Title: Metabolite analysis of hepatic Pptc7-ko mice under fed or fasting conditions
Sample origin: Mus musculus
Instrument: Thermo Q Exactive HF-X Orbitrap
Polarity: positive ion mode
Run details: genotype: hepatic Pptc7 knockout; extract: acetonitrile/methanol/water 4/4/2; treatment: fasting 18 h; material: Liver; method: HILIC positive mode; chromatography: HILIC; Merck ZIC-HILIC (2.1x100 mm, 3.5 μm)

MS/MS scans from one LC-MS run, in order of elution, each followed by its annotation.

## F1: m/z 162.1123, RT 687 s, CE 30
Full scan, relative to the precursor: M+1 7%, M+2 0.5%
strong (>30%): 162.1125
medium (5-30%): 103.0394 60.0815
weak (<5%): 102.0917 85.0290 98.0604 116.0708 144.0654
Ion formula C7H16NO3+; adduct and structure open.
Assigned peaks: 60.0815 C3H10N+; 85.0290 C4H5O2+ (C3H11NO lost); 98.0604 C5H8NO+ (C2H8O2 lost); 102.0917 C5H12NO+ (C2H4O2 lost); 103.0394 C4H7O3+ (C3H9N lost); 116.0708 C5H10NO2+ (C2H6O lost); 162.1125 precursor

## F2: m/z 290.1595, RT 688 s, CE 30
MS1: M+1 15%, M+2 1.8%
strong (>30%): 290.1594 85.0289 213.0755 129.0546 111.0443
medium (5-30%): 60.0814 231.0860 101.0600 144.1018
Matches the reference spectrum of CAR 6:1;O2: C13H23NO6, ion [M+H]+.
Assigned peaks: 60.0814 C3H10N+; 85.0289 C4H5O2+; 111.0443 C6H7O2+; 129.0546 C6H9O3+; 144.1018 C7H14NO2+; 213.0755 C10H13O5+ (C3H11NO lost); 231.0860 C10H15O6+ (C3H9N lost); 290.1594 precursor

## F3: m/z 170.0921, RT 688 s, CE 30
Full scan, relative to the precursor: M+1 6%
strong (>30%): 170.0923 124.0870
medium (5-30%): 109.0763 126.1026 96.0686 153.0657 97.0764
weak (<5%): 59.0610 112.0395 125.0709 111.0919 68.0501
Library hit: 3-methylhistidine; C7H11N3O2; [M+H]+; Cn1cncc1CC(N)C(=O)O.
Assigned peaks: 59.0610 C2H7N2+; 68.0501 C4H6N+; 97.0764 C5H9N2+ (C2H3NO2 lost); 109.0763 C6H9N2+ (CH3NO2 lost); 112.0395 C5H6NO2+ (C2H6N2 lost); 124.0870 C6H10N3+ (CH2O2 lost); 125.0709 C6H9N2O+ (CH3NO lost); 126.1026 C6H12N3+ (CO2 lost); 153.0657 C7H9N2O2+ (NH3 lost); 170.0923 precursor

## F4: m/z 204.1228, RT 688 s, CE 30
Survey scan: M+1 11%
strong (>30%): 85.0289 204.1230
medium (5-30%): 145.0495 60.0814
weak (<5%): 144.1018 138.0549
Ion formula C9H18NO4+; adduct and structure open.
Assigned peaks: 60.0814 C3H10N+; 85.0289 C4H5O2+; 144.1018 C7H14NO2+ (C2H4O2 lost); 145.0495 C6H9O4+ (C3H9N lost); 204.1230 precursor

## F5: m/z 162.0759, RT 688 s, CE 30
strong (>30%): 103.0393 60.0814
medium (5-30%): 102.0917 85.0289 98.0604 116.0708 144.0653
Ion formula C6H12NO4+; adduct and structure open.
Assigned peaks: 60.0814 C3H10N+; 85.0289 C4H5O2+ (C2H7NO2 lost); 98.0604 C5H8NO+ (CH2O2 + H2O lost); 103.0393 C4H7O3+ (C2H5NO lost); 116.0708 C5H10NO2+ (CH2O2 lost); 144.0653 C6H10NO3+ (H2O lost)
Ranked candidates for C6H11NO4 [M+H]+: 0.05 3-aminoadipic acid, NC(CCC(=O)O)CC(=O)O; 0.04 Aminoadipate, NC(CCCC(=O)O)C(=O)O; 0.04 6-amino-4-hydroxy-6-oxohexanoic acid, NC(=O)CC(O)CCC(=O)O; 0.87 other

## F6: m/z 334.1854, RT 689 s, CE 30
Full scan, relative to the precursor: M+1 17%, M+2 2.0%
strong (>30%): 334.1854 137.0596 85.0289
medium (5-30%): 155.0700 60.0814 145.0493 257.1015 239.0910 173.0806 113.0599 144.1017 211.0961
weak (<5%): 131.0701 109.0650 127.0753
Ion formula C15H28NO7+; adduct and structure open. Class: Fatty Acyls.
Assigned peaks: 60.0814 C3H10N+; 85.0289 C4H5O2+; 109.0650 C7H9O+; 113.0599 C6H9O2+; 131.0701 C6H11O3+; 137.0596 C8H9O2+; 144.1017 C7H14NO2+; 145.0493 C6H9O4+; 155.0700 C8H11O3+; 173.0806 C8H13O4+; 239.0910 C12H15O5+ (C3H13NO2 lost); 257.1015 C12H17O6+ (C3H11NO lost); 334.1854 precursor

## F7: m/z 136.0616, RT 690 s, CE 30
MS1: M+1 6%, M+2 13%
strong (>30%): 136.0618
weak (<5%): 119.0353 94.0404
Ion formula C5H6N5+; adduct and structure open. May be an in-source fragment.
Assigned peaks: 94.0404 C4H4N3+ (CH2N2 lost); 119.0353 C5H3N4+ (NH3 lost); 136.0618 precursor

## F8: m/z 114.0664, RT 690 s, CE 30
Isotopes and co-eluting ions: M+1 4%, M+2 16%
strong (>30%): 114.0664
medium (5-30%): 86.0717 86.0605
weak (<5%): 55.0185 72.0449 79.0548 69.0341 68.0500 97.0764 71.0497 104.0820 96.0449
Ion formula C4H8N3O+; adduct and structure open. May be an in-source fragment.
Assigned peaks: 55.0185 C3H3O+ (CH5N3 lost); 72.0449 C3H6NO+ (CH2N2 lost); 86.0717 C3H8N3+ (CO lost); 114.0664 precursor

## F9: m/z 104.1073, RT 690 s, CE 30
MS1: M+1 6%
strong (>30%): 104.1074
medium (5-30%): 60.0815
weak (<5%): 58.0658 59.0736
Best structure, with high confidence: Choline, C[N+](C)(C)CCO (C5H14NO, [M]+). Class: Organonitrogen compounds.
Assigned peaks: 58.0658 C3H8N+ dimethyliminium; 60.0815 C3H10N+ protonated trimethylamine; 104.1074 precursor
Ranked candidates for C5H14NO [M]+: 0.93 Choline, C[N+](C)(C)CCO; 0.07 other

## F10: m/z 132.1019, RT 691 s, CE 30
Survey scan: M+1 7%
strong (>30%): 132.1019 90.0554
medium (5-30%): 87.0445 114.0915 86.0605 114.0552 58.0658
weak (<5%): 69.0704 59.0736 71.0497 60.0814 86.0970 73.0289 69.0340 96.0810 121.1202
Ion formula C6H14NO2+; adduct and structure open. May be an in-source fragment.
Assigned peaks: 58.0658 C3H8N+ (C3H6O2 lost); 60.0814 C3H10N+ (C3H4O2 lost); 69.0340 C4H5O+ (C2H9NO lost); 69.0704 C5H9+ (CH5NO2 lost); 71.0497 C4H7O+ (C2H7NO lost); 73.0289 C3H5O2+ (C3H9N lost); 86.0605 C4H8NO+ (C2H6O lost); 86.0970 C5H12N+ (CH2O2 lost); 87.0445 C4H7O2+ (C2H7N lost); 90.0554 C3H8NO2+ (C3H6 lost); 96.0810 C6H10N+ (2 H2O lost); 114.0915 C6H12NO+ (H2O lost); 132.1019 precursor

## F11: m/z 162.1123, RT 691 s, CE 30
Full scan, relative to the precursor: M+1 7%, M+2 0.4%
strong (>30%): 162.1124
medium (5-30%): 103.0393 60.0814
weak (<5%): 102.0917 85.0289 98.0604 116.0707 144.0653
Ion formula C7H16NO3+; adduct and structure open.
Assigned peaks: 60.0814 C3H10N+; 85.0289 C4H5O2+ (C3H11NO lost); 98.0604 C5H8NO+ (C2H8O2 lost); 102.0917 C5H12NO+ (C2H4O2 lost); 103.0393 C4H7O3+ (C3H9N lost); 116.0707 C5H10NO2+ (C2H6O lost); 162.1124 precursor

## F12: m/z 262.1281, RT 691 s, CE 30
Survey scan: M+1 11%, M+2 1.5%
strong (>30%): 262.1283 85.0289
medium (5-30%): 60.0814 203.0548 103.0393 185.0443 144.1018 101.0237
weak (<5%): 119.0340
C11H19NO6, seen as [M+H]+: CAR 4:1;O2. Only the carbons, unsaturation and extra oxygens of the chain are known. Belongs to acylcarnitine.
Assigned peaks: 60.0814 C3H10N+; 85.0289 C4H5O2+; 101.0237 C4H5O3+; 103.0393 C4H7O3+; 144.1018 C7H14NO2+; 185.0443 C8H9O5+ (C3H11NO lost); 203.0548 C8H11O6+ (C3H9N lost); 262.1283 precursor

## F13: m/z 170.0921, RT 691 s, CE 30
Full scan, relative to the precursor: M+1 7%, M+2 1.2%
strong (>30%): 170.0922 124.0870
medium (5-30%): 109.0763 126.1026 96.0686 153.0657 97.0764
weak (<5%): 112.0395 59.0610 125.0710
Level 2: 3-methylhistidine | C7H11N3O2 | [M+H]+ | Cn1cncc1CC(N)C(=O)O The spectrum does not separate it from N-Methylhistidine (CNC(Cc1c[nH]cn1)C(=O)O). Belongs to Organic acids and derivatives / Carboxylic acids and derivatives.
Assigned peaks: 59.0610 C2H7N2+; 97.0764 C5H9N2+ (C2H3NO2 lost); 109.0763 C6H9N2+ (CH3NO2 lost); 112.0395 C5H6NO2+ (C2H6N2 lost); 124.0870 C6H10N3+ (CH2O2 lost); 125.0710 C6H9N2O+ (CH3NO lost); 126.1026 C6H12N3+ (CO2 lost); 153.0657 C7H9N2O2+ (NH3 lost); 170.0922 precursor

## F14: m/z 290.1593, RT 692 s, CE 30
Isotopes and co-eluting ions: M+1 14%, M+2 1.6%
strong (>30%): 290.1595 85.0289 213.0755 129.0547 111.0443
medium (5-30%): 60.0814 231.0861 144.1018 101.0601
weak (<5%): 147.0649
Lipid CAR 6:1;O2 (C13H23NO6, [M+H]+), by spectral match. Compound class: acylcarnitine.
Assigned peaks: 60.0814 C3H10N+; 85.0289 C4H5O2+; 111.0443 C6H7O2+; 129.0547 C6H9O3+; 144.1018 C7H14NO2+; 213.0755 C10H13O5+ (C3H11NO lost); 231.0861 C10H15O6+ (C3H9N lost); 290.1595 precursor

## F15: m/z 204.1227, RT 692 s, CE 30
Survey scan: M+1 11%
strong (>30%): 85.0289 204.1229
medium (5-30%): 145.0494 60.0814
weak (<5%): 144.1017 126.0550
Ion formula C9H18NO4+; adduct and structure open. Class: Carboxylic acids and derivatives.
Assigned peaks: 60.0814 C3H10N+; 85.0289 C4H5O2+; 144.1017 C7H14NO2+ (C2H4O2 lost); 145.0494 C6H9O4+ (C3H9N lost); 204.1229 precursor

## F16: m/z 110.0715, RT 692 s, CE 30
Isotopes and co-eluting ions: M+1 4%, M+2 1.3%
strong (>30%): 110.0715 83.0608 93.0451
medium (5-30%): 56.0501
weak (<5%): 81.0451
Ion formula C5H8N3+; adduct and structure open. May be an in-source fragment.
Assigned peaks: 56.0501 C3H6N+ (C2H2N2 lost); 81.0451 C4H5N2+ (CH3N lost); 83.0608 C4H7N2+ (HCN lost); 93.0451 C5H5N2+ (NH3 lost); 110.0715 precursor

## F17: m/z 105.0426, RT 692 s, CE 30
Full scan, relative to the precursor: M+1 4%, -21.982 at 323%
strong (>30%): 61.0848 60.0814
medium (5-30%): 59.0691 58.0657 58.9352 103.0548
Unknown.

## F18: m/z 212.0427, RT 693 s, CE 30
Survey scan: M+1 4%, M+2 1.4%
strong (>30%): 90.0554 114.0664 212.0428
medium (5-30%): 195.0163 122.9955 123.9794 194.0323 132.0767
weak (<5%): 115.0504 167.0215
Putatively Phosphocreatine (C4H10N3O5P, [M+H]+): CN(CC(=O)O)C(=N)NP(=O)(O)O. Compound class: Organic acids and derivatives > Carboxylic acids and derivatives.
Assigned peaks: 90.0554 C3H8NO2+; 114.0664 C4H8N3O+ (H3PO4 lost); 115.0504 C4H7N2O2+ (H4NO3P lost); 123.9794 CH3NO4P+ (C3H8N2O lost); 132.0767 C4H10N3O2+ (HPO3 lost); 167.0215 C3H8N2O4P+ (CH3NO lost); 194.0323 C4H9N3O4P+ (H2O lost); 195.0163 C4H8N2O5P+ (NH3 lost); 212.0428 precursor

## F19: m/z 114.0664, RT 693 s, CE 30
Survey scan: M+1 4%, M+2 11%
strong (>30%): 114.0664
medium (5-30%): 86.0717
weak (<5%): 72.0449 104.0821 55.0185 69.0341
Ion formula C4H8N3O+; adduct and structure open. May be an in-source fragment.
Assigned peaks: 55.0185 C3H3O+ (CH5N3 lost); 72.0449 C3H6NO+ (CH2N2 lost); 86.0717 C3H8N3+ (CO lost); 114.0664 precursor

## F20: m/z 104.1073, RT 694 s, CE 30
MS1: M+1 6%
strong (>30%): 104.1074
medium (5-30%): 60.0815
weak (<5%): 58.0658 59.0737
Best structure, with high confidence: Choline, C[N+](C)(C)CCO (C5H14NO, [M]+).
Assigned peaks: 58.0658 C3H8N+ dimethyliminium; 60.0815 C3H10N+ protonated trimethylamine; 104.1074 precursor
Ranked candidates for C5H14NO [M]+: 0.93 Choline, C[N+](C)(C)CCO; 0.07 other

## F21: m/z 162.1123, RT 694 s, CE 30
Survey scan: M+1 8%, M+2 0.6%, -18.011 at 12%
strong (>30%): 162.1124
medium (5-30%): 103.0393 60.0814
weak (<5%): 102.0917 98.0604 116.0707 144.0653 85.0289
Ion formula C7H16NO3+; adduct and structure open.
Assigned peaks: 60.0814 C3H10N+; 85.0289 C4H5O2+ (C3H11NO lost); 98.0604 C5H8NO+ (C2H8O2 lost); 102.0917 C5H12NO+ (C2H4O2 lost); 103.0393 C4H7O3+ (C3H9N lost); 116.0707 C5H10NO2+ (C2H6O lost); 162.1124 precursor

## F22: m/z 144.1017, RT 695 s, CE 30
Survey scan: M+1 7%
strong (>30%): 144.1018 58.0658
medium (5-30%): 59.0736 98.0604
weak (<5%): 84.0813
Ion formula C7H14NO2+; adduct and structure open.
Assigned peaks: 58.0658 C3H8N+ (C4H6O2 lost); 98.0604 C5H8NO+ (C2H6O lost); 144.1018 precursor

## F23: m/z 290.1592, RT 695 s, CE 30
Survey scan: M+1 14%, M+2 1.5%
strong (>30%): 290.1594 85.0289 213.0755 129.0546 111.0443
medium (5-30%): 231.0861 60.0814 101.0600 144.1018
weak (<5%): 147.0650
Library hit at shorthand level: CAR 6:1;O2 | C13H23NO6 | [M+H]+. Class: acylcarnitine.
Assigned peaks: 60.0814 C3H10N+; 85.0289 C4H5O2+; 111.0443 C6H7O2+; 129.0546 C6H9O3+; 144.1018 C7H14NO2+; 213.0755 C10H13O5+ (C3H11NO lost); 231.0861 C10H15O6+ (C3H9N lost); 290.1594 precursor

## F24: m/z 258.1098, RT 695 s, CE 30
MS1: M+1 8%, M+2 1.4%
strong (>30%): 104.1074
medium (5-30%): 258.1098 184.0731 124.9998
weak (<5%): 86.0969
[M+H]+, C8H20NO6P, C[N+](C)(C)CCOP(=O)([O-])OCC(O)CO, Glycero-3-phosphocholine [level 2]. Class: Lipids and lipid-like molecules > Glycerophospholipids.
Assigned peaks: 86.0969 C5H12N+; 104.1074 C5H14NO+; 124.9998 C2H6O4P+; 184.0731 C5H15NO4P+ (C3H6O2 lost); 258.1098 precursor

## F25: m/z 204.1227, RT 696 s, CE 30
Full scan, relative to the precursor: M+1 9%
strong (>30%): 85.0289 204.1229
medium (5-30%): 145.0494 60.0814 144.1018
Ion formula C9H18NO4+; adduct and structure open. Class: Carboxylic acids and derivatives.
Assigned peaks: 60.0814 C3H10N+; 85.0289 C4H5O2+; 144.1018 C7H14NO2+ (C2H4O2 lost); 145.0494 C6H9O4+ (C3H9N lost); 204.1229 precursor

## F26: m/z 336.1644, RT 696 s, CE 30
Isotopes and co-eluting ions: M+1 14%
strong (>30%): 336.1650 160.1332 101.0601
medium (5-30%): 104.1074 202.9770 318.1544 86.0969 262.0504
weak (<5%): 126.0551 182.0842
Best formula C14H25NO8 as [M+H]+; not identified further.
Assigned peaks: 86.0969 C5H12N+; 101.0601 C5H9O2+; 104.1074 C5H14NO+; 126.0551 C6H8NO2+; 160.1332 C8H18NO2+; 318.1544 C14H24NO7+ (H2O lost); 336.1650 precursor

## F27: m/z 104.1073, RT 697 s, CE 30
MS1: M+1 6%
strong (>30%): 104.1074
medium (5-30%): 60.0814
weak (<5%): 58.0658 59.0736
Best structure, with high confidence: Choline, C[N+](C)(C)CCO (C5H14NO, [M]+). Class: Organonitrogen compounds.
Assigned peaks: 58.0658 C3H8N+ dimethyliminium; 60.0814 C3H10N+ protonated trimethylamine; 104.1074 precursor
Ranked candidates for C5H14NO [M]+: 0.93 Choline, C[N+](C)(C)CCO; 0.07 other

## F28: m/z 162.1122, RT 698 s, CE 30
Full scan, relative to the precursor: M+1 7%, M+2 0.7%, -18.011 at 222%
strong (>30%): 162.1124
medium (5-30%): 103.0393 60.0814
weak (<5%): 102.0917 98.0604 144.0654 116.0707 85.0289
Ion formula C7H16NO3+; adduct and structure open.
Assigned peaks: 60.0814 C3H10N+; 85.0289 C4H5O2+ (C3H11NO lost); 98.0604 C5H8NO+ (C2H8O2 lost); 102.0917 C5H12NO+ (C2H4O2 lost); 103.0393 C4H7O3+ (C3H9N lost); 116.0707 C5H10NO2+ (C2H6O lost); 162.1124 precursor

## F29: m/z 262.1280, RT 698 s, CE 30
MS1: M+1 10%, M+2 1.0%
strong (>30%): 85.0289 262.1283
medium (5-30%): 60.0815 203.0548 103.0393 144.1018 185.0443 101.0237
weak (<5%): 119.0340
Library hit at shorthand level: CAR 4:1;O2 | C11H19NO6 | [M+H]+. Class: acylcarnitine.
Assigned peaks: 60.0815 C3H10N+; 85.0289 C4H5O2+; 101.0237 C4H5O3+; 103.0393 C4H7O3+; 144.1018 C7H14NO2+; 185.0443 C8H9O5+ (C3H11NO lost); 203.0548 C8H11O6+ (C3H9N lost); 262.1283 precursor
